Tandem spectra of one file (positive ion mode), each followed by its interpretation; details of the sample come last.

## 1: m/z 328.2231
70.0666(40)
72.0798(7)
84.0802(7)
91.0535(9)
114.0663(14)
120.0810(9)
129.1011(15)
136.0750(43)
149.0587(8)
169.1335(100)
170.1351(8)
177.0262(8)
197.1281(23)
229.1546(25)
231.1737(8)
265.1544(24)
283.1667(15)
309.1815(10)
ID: C16H30N3O4+; most likely C16H29N3O4 as [M+H]+. No structure assigned. Eluted at 3.1 min.
Peaks:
  84.0802 = C5H10N+
  91.0535 = C7H7+
  114.0663 = C4H8N3O+
  120.0810 = C8H10N+
  136.0750 = C8H10NO+ loss of C8H20N2O3
  169.1335 = C9H17N2O+ loss of C7H13NO3
  197.1281 = C10H17N2O2+ loss of C6H13NO2
  229.1546 = C11H21N2O3+ loss of C5H9NO
  265.1544 = C14H21N2O3+ loss of C2H9NO
  283.1667 = C14H23N2O4+ loss of C2H7N

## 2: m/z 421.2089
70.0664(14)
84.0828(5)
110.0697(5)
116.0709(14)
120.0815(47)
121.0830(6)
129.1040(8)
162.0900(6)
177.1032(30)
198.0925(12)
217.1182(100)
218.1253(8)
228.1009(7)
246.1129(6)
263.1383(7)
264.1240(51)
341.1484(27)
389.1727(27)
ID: C20H29N4O6+; most likely C20H28N4O6 as [M+H]+. No structure assigned. Eluted at 3.1 min.
Candidates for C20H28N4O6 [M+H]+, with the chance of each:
  CC(O)C(NC(=O)C1CCCN1C(=O)C(Cc1ccccc1)NC(=O)CN)C(=O)O (in silico) (0.13)
  CC(O)C(NC(=O)C(Cc1ccccc1)NC(=O)CN)C(=O)N1CCCC1C(=O)O (in silico) (0.04)
  something else (0.83)
Peaks:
  116.0709 = C5H10NO2+
  120.0815 = C8H10N+
  177.1032 = C10H13N2O+
  198.0925 = C13H12NO+
  217.1182 = C9H17N2O4+
  246.1129 = C14H16NO3+ loss of C6H13N3O3
  264.1240 = C14H18NO4+ loss of C6H11N3O2

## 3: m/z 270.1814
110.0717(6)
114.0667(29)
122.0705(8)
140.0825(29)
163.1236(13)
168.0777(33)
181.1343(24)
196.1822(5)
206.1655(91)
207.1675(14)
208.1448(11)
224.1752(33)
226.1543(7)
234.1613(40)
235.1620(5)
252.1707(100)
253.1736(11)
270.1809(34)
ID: C13H24N3O3+; most likely C13H23N3O3 as [M+H]+. No structure assigned. Eluted at 3.2 min.
Peaks:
  110.0717 = C5H8N3+ loss of C8H16O3
  114.0667 = C4H8N3O+ loss of C9H16O2
  140.0825 = C6H10N3O+ loss of C7H14O2
  163.1236 = C10H15N2+ loss of C3H9NO3
  168.0777 = C7H10N3O2+ loss of C6H14O
  181.1343 = C10H17N2O+ loss of C3H7NO2
  206.1655 = C12H20N3+ loss of CH2O2 + H2O
  208.1448 = C11H18N3O+ loss of C2H6O2
  224.1752 = C12H22N3O+ loss of CH2O2
  234.1613 = C13H20N3O+ loss of 2 H2O
  252.1707 = C13H22N3O2+ loss of H2O
  270.1809 = precursor

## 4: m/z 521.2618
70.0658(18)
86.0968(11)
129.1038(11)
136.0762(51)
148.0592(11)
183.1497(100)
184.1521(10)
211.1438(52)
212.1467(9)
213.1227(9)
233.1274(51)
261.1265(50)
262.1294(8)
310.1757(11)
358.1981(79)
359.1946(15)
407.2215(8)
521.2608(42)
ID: C25H37N4O8+; most likely C25H36N4O8 as [M+H]+. No structure assigned. Class: Polypeptides. Eluted at 3.2 min.
Peaks:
  70.0658 = C4H8N+
  86.0968 = C5H12N+
  136.0762 = C8H10NO+
  183.1497 = C10H19N2O+
  211.1438 = C11H19N2O2+
  261.1265 = C17H15N3+•
  310.1757 = C15H24N3O4+
  358.1981 = C16H28N3O6+ loss of C9H9NO2
  359.1946 = C17H29NO7+•
  521.2608 = precursor

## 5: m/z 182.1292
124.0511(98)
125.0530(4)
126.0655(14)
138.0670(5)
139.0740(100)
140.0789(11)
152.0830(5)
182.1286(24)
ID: C9H16N3O+; most likely C9H15N3O as [M+H]+. No structure assigned. Eluted at 3.3 min.
Peaks:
  124.0511 = C5H6N3O+ loss of C4H10
  126.0655 = C5H8N3O+ loss of C4H8
  138.0670 = C6H8N3O+ loss of C3H8
  139.0740 = C6H9N3O+•
  152.0830 = C7H10N3O+ loss of C2H6
  182.1286 = precursor

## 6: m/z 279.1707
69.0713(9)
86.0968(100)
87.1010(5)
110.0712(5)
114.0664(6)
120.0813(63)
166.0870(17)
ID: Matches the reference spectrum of H-Leu-Phe-OH. Formula C15H22N2O3, ion [M+H]+, structure CC(C)CC(N)C(=O)NC(Cc1ccccc1)C(=O)O. Regioisomers cannot be ruled out by MS2. Compound class: Carboxylic acids and derivatives. Eluted at 3.3 min.
Peaks:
  86.0968 = C5H12N+ loss of C10H11NO3
  120.0813 = C8H10N+ loss of C7H13NO3
  166.0870 = C9H12NO2+ loss of C6H11NO

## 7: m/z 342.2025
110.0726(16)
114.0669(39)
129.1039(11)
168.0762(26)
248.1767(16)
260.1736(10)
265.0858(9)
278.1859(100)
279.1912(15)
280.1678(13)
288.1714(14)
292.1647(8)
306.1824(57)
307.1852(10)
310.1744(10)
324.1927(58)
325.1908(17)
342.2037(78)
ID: Best ion formula, uncertain: C16H28N3O5+. Eluted at 3.3 min.
Peaks:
  114.0669 = C4H8N3O+
  168.0762 = C7H10N3O2+ loss of C9H18O3
  248.1767 = C14H22N3O+ loss of C2H6O4
  278.1859 = C15H24N3O2+ loss of CH2O2 + H2O
  288.1714 = C16H22N3O2+ loss of 3 H2O
  306.1824 = C16H24N3O3+ loss of 2 H2O
  324.1927 = C16H26N3O4+ loss of H2O
  342.2037 = precursor

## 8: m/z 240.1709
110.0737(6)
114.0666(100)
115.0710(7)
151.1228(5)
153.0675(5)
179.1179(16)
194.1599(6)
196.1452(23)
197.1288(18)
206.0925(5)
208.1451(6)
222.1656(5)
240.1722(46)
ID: Composition C12H22N3O2+; not identified further. Eluted at 3.3 min.
Peaks:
  114.0666 = C4H8N3O+ loss of C8H14O
  151.1228 = C9H15N2+ loss of C3H7NO2
  179.1179 = C10H15N2O+ loss of C2H7NO
  196.1452 = C10H18N3O+ loss of C2H4O
  197.1288 = C10H17N2O2+ loss of C2H5N
  208.1451 = C11H18N3O+ loss of CH4O
  240.1722 = precursor

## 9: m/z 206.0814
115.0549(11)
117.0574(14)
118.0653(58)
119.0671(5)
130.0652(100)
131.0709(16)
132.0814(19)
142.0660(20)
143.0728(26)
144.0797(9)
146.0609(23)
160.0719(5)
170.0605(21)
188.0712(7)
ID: Neutral formula C11H11NO3 ([M+H]+); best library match Indolelactic acid, SMILES O=C(O)C(O)Cc1c[nH]c2ccccc12. Belongs to Organoheterocyclic compounds > Indoles and derivatives. Eluted at 3.5 min.
Peaks:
  115.0549 = C9H7+ loss of C2H5NO3
  117.0574 = C8H7N+•
  118.0653 = C8H8N+ (piece *c1c[nH]c2ccccc12)
  130.0652 = C9H8N+ indolylmethyl (quinolinium)
  132.0814 = C9H10N+ (piece *Cc1c[nH]c2ccccc12)
  142.0660 = C10H8N+ loss of CH2O2 + H2O
  143.0728 = C10H9N+•
  146.0609 = C9H8NO+ loss of C2H4O2
  170.0605 = C11H8NO+ loss of 2 H2O
  188.0712 = C11H10NO2+ loss of H2O

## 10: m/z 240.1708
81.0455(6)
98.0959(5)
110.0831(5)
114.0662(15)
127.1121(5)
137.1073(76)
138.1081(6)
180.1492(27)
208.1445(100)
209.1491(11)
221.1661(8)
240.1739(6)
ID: C12H22N3O2+; most likely C12H21N3O2 as [M+H]+. No structure assigned. Eluted at 3.6 min.
Peaks:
  81.0455 = C4H5N2+ loss of C8H17NO2
  98.0959 = C6H12N+ loss of C6H10N2O2
  114.0662 = C4H8N3O+ loss of C8H14O
  127.1121 = C8H15O+ loss of C4H7N3O
  137.1073 = C8H13N2+ loss of C4H9NO2
  180.1492 = C10H18N3+ loss of C2H4O2
  208.1445 = C11H18N3O+ loss of CH4O
  240.1739 = precursor

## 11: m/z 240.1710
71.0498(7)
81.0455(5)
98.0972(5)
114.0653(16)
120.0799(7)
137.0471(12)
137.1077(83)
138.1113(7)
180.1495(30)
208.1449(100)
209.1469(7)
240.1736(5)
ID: C12H22N3O2+; most likely C12H21N3O2 as [M+H]+. No structure assigned. Eluted at 3.6 min.
Peaks:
  71.0498 = C4H7O+ loss of C8H15N3O
  81.0455 = C4H5N2+ loss of C8H17NO2
  98.0972 = C6H12N+ loss of C6H10N2O2
  137.0471 = C7H7NO2+•
  137.1077 = C8H13N2+ loss of C4H9NO2
  180.1495 = C10H18N3+ loss of C2H4O2
  208.1449 = C11H18N3O+ loss of CH4O
  240.1736 = precursor

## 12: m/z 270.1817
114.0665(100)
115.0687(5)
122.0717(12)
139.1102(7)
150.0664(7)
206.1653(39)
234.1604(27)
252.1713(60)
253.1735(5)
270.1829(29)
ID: C13H24N3O3+; most likely C13H23N3O3 as [M+H]+. No structure assigned. Eluted at 3.7 min.
Peaks:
  114.0665 = C4H8N3O+ loss of C9H16O2
  122.0717 = C6H8N3+ loss of C7H16O3
  206.1653 = C12H20N3+ loss of CH2O2 + H2O
  234.1604 = C13H20N3O+ loss of 2 H2O
  252.1713 = C13H22N3O2+ loss of H2O
  270.1829 = precursor

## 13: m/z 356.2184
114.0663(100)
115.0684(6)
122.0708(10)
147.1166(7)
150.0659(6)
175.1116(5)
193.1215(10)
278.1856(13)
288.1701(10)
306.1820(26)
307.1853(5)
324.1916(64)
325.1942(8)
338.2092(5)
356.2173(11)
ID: Composition C17H30N3O5+; not identified further. Eluted at 3.8 min.
Peaks:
  114.0663 = C4H8N3O+
  122.0708 = C6H8N3+
  147.1166 = C11H15+
  150.0659 = C7H8N3O+
  175.1116 = C12H15O+ loss of C5H15N3O4
  306.1820 = C16H24N3O3+ loss of CH6O2
  324.1916 = C16H26N3O4+ loss of CH4O
  356.2173 = precursor

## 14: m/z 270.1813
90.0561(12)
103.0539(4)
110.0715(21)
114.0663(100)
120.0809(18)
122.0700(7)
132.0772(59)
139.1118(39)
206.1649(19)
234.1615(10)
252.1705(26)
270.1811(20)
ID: C13H24N3O3+; most likely C13H23N3O3 as [M+H]+. No structure assigned. Class: Carboxylic acids and derivatives. Eluted at 3.8 min.
Peaks:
  90.0561 = C3H8NO2+ loss of C10H16N2O
  103.0539 = C8H7+ loss of C5H17N3O3
  110.0715 = C5H8N3+ loss of C8H16O3
  114.0663 = C4H8N3O+ loss of C9H16O2
  120.0809 = C8H10N+ loss of C5H14N2O3
  132.0772 = C4H10N3O2+ loss of C9H14O
  139.1118 = C9H15O+ loss of C4H9N3O2
  206.1649 = C12H20N3+ loss of CH2O2 + H2O
  252.1705 = C13H22N3O2+ loss of H2O
  270.1811 = precursor

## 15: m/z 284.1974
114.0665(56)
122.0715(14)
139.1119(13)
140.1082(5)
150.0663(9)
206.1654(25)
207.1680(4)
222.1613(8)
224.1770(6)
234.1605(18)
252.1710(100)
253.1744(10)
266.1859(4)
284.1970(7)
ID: C14H26N3O3+; most likely C14H25N3O3 as [M+H]+. No structure assigned. Eluted at 3.8 min.
Peaks:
  114.0665 = C4H8N3O+ loss of C10H18O2
  122.0715 = C6H8N3+ loss of C8H18O3
  139.1119 = C9H15O+ loss of C5H11N3O2
  150.0663 = C7H8N3O+ loss of C7H18O2
  206.1654 = C12H20N3+ loss of C2H6O3
  222.1613 = C12H20N3O+ loss of C2H6O2
  224.1770 = C12H22N3O+ loss of C2H4O2
  234.1605 = C13H20N3O+ loss of CH6O2
  252.1710 = C13H22N3O2+ loss of CH4O
  266.1859 = C14H24N3O2+ loss of H2O
  284.1970 = precursor

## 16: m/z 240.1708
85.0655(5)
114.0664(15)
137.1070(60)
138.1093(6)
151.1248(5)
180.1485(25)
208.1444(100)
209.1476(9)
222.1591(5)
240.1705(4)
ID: C12H22N3O2+; most likely C12H21N3O2 as [M+H]+. No structure assigned. Eluted at 3.9 min.
Peaks:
  85.0655 = C5H9O+ loss of C7H13N3O
  114.0664 = C4H8N3O+ loss of C8H14O
  137.1070 = C8H13N2+ loss of C4H9NO2
  208.1444 = C11H18N3O+ loss of CH4O
  240.1705 = precursor

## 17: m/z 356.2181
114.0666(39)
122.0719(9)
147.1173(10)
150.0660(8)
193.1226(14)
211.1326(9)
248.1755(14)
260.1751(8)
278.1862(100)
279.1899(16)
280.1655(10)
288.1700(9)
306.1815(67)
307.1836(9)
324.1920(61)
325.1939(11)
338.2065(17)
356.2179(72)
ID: C17H30N3O5+; most likely C17H29N3O5 as [M+H]+. No structure assigned. Eluted at 3.9 min.
Peaks:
  114.0666 = C4H8N3O+
  122.0719 = C6H8N3+
  147.1173 = C11H15+
  150.0660 = C7H8N3O+
  193.1226 = C12H17O2+ loss of C5H13N3O3
  211.1326 = C12H19O3+ loss of C5H11N3O2
  248.1755 = C14H22N3O+ loss of C3H8O4
  278.1862 = C15H24N3O2+ loss of C2H6O3
  280.1655 = C14H22N3O3+ loss of C3H8O2
  306.1815 = C16H24N3O3+ loss of CH6O2
  324.1920 = C16H26N3O4+ loss of CH4O
  356.2179 = precursor

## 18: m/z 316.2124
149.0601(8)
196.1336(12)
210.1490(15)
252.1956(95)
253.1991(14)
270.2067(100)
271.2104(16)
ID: C16H30NO5+; most likely C16H29NO5 as [M+H]+. No structure assigned. Class: Carboxylic acids and derivatives. Eluted at 3.9 min.
Peaks:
  149.0601 = C9H9O2+ loss of C7H21NO3
  196.1336 = C11H18NO2+ loss of C5H12O3
  210.1490 = C12H20NO2+ loss of C4H10O3
  252.1956 = C15H26NO2+ loss of CH2O2 + H2O
  270.2067 = C15H28NO3+ loss of CH2O2

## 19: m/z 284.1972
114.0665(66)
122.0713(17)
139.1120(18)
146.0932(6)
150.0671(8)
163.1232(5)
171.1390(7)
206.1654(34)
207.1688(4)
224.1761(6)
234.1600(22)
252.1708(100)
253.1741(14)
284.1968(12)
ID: C14H26N3O3+; most likely C14H25N3O3 as [M+H]+. No structure assigned. Eluted at 4.0 min.
Peaks:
  114.0665 = C4H8N3O+ loss of C10H18O2
  122.0713 = C6H8N3+ loss of C8H18O3
  139.1120 = C9H15O+ loss of C5H11N3O2
  146.0932 = C5H12N3O2+ loss of C9H14O
  150.0671 = C7H8N3O+ loss of C7H18O2
  163.1232 = C10H15N2+ loss of C4H11NO3
  171.1390 = C10H19O2+ loss of C4H7N3O
  206.1654 = C12H20N3+ loss of C2H6O3
  224.1761 = C12H22N3O+ loss of C2H4O2
  234.1600 = C13H20N3O+ loss of CH6O2
  252.1708 = C13H22N3O2+ loss of CH4O
  284.1968 = precursor

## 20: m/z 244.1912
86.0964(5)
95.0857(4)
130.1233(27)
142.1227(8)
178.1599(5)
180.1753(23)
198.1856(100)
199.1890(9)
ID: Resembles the [M+H]+ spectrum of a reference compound (CC(C)CC(NCCCCCC(=O)O)C(=O)O, m/z 246.1700); the precursor differs by +CH2 -O. 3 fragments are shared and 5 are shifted. Likely C13H25NO3, observed as [M+H]+. The formula is firmer than the structure. Eluted at 4.0 min.
Peaks:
  86.0964 = C5H12N+ loss of C8H14O3
  95.0857 = C7H11+ loss of C6H15NO3
  130.1233 = C7H16NO+ loss of C6H10O2
  180.1753 = C12H22N+ loss of CH2O2 + H2O
  198.1856 = C12H24NO+ loss of CH2O2

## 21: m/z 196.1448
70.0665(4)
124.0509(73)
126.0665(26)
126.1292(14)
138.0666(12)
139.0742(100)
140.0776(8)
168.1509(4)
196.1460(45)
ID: C10H18N3O+; most likely C10H17N3O as [M+H]+. No structure assigned. Eluted at 4.0 min.
Candidates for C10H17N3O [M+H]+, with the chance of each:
  CCCCCC=C1C(=O)NC(=N)N1C (in silico) (0.15)
  4-[[methyl(pentyl)amino]methylidene]-1H-imidazol-5-one, CCCCCN(C)C=C1N=CNC1=O (0.06)
  2-amino-4-methyl-5-(3-methylbutyl)-1H-pyrimidin-6-one, Cc1nc(N)[nH]c(=O)c1CCC(C)C (0.04)
  something else (0.75)
Peaks:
  124.0509 = C5H6N3O+ loss of C5H12
  126.0665 = C5H8N3O+ loss of C5H10
  138.0666 = C6H8N3O+ loss of C4H10
  139.0742 = C6H9N3O+•
  196.1460 = precursor

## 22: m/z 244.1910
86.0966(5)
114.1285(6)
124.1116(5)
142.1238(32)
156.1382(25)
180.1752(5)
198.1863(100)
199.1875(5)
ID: C13H26NO3+; most likely C13H25NO3 as [M+H]+. No structure assigned. Class: Carboxylic acids and derivatives. Eluted at 4.1 min.
Peaks:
  86.0966 = C5H12N+ loss of C8H14O3
  114.1285 = C7H16N+ loss of C6H10O3
  124.1116 = C8H14N+ loss of C5H12O3
  142.1238 = C8H16NO+ loss of C5H10O2
  156.1382 = C9H18NO+ loss of C4H8O2
  180.1752 = C12H22N+ loss of CH2O2 + H2O
  198.1863 = C12H24NO+ loss of CH2O2

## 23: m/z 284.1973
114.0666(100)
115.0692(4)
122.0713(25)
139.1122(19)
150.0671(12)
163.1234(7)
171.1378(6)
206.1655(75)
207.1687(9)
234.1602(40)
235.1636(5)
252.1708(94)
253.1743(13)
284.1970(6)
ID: C14H26N3O3+; most likely C14H25N3O3 as [M+H]+. No structure assigned. Eluted at 4.1 min.
Peaks:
  114.0666 = C4H8N3O+ loss of C10H18O2
  122.0713 = C6H8N3+ loss of C8H18O3
  139.1122 = C9H15O+ loss of C5H11N3O2
  150.0671 = C7H8N3O+ loss of C7H18O2
  163.1234 = C10H15N2+ loss of C4H11NO3
  171.1378 = C10H19O2+ loss of C4H7N3O
  206.1655 = C12H20N3+ loss of C2H6O3
  234.1602 = C13H20N3O+ loss of CH6O2
  252.1708 = C13H22N3O2+ loss of CH4O
  284.1970 = precursor

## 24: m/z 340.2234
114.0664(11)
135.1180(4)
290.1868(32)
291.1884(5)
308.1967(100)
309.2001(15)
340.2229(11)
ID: Best ion formula, uncertain: C17H30N3O4+. Eluted at 4.4 min.
Peaks:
  114.0664 = C4H8N3O+
  135.1180 = C10H15+
  290.1868 = C16H24N3O2+ loss of CH6O2
  308.1967 = C16H26N3O3+ loss of CH4O
  340.2229 = precursor

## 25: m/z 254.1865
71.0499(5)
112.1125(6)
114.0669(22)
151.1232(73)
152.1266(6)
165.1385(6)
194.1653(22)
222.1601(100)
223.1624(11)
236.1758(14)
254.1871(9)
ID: C13H24N3O2+; most likely C13H23N3O2 as [M+H]+. No structure assigned. Eluted at 4.4 min.
Peaks:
  71.0499 = C4H7O+ loss of C9H17N3O
  112.1125 = C7H14N+ loss of C6H10N2O2
  114.0669 = C4H8N3O+ loss of C9H16O
  151.1232 = C9H15N2+ loss of C4H9NO2
  165.1385 = C10H17N2+ loss of C3H7NO2
  194.1653 = C11H20N3+ loss of C2H4O2
  222.1601 = C12H20N3O+ loss of CH4O
  236.1758 = C13H22N3O+ loss of H2O
  254.1871 = precursor

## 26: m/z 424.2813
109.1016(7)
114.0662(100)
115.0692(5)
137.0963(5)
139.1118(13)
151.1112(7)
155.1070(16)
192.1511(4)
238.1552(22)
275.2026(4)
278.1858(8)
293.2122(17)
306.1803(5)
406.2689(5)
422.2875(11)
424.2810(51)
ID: Best ion formula, uncertain: C22H38N3O5+. Eluted at 4.7 min.
Peaks:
  109.1016 = C8H13+
  114.0662 = C4H8N3O+
  137.0963 = C9H13O+
  139.1118 = C9H15O+
  151.1112 = C10H15O+
  155.1070 = C9H15O2+
  238.1552 = C12H20N3O2+ loss of C10H18O3
  278.1858 = C15H24N3O2+ loss of C7H14O3
  293.2122 = C18H29O3+ loss of C4H9N3O2
  424.2810 = precursor

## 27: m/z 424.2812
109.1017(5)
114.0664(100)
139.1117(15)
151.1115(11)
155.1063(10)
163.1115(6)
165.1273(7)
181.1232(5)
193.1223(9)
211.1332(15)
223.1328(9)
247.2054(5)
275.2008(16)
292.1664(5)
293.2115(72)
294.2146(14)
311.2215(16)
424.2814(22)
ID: Best ion formula, uncertain: C22H38N3O5+. This ion alone may not settle the call. Eluted at 4.8 min.
Peaks:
  109.1017 = C8H13+
  114.0664 = C4H8N3O+
  139.1117 = C9H15O+
  151.1115 = C10H15O+
  155.1063 = C9H15O2+
  163.1115 = C11H15O+
  165.1273 = C11H17O+
  181.1232 = C11H17O2+
  193.1223 = C12H17O2+
  211.1332 = C12H19O3+
  223.1328 = C13H19O3+
  247.2054 = C17H27O+ loss of C5H11N3O4
  275.2008 = C18H27O2+ loss of C4H11N3O3
  292.1664 = C15H22N3O3+ loss of C7H16O2
  293.2115 = C18H29O3+ loss of C4H9N3O2
  311.2215 = C18H31O4+ loss of C4H7N3O
  424.2814 = precursor

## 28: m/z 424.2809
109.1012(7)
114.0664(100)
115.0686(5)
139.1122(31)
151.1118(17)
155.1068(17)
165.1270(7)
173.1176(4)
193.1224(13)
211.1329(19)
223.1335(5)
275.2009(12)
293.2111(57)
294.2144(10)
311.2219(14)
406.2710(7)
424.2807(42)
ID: Formula only (level 4): C22H37N3O5, [M+H]+. Eluted at 5.0 min.
Peaks:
  109.1012 = C8H13+
  114.0664 = C4H8N3O+
  139.1122 = C9H15O+
  151.1118 = C10H15O+
  155.1068 = C9H15O2+
  165.1270 = C11H17O+
  173.1176 = C9H17O3+
  193.1224 = C12H17O2+
  211.1329 = C12H19O3+
  223.1335 = C13H19O3+
  275.2009 = C18H27O2+ loss of C4H11N3O3
  293.2111 = C18H29O3+ loss of C4H9N3O2
  311.2219 = C18H31O4+ loss of C4H7N3O
  406.2710 = C22H36N3O4+ loss of H2O
  424.2807 = precursor

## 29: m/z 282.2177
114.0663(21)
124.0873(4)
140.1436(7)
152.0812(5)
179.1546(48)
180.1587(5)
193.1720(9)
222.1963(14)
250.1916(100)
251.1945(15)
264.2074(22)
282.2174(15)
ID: C15H28N3O2+; most likely C15H27N3O2 as [M+H]+. No structure assigned. Eluted at 5.2 min.
Peaks:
  114.0663 = C4H8N3O+ loss of C11H20O
  124.0873 = C6H10N3+ loss of C9H18O2
  140.1436 = C9H18N+ loss of C6H10N2O2
  152.0812 = C7H10N3O+ loss of C8H18O
  179.1546 = C11H19N2+ loss of C4H9NO2
  222.1963 = C13H24N3+ loss of C2H4O2
  250.1916 = C14H24N3O+ loss of CH4O
  264.2074 = C15H26N3O+ loss of H2O
  282.2174 = precursor

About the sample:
Source given for the study: food metagenome
Acquired on: maXis
Study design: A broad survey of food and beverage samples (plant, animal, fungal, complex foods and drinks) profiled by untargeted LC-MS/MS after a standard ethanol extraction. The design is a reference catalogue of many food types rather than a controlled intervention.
Extract: ethanol-water (19:1)
Material: Salami_dry_or_hard
Method: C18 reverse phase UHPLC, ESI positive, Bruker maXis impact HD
Setting: solid material, frozen
Project: GFOP - Food - Beverage - Data set 1
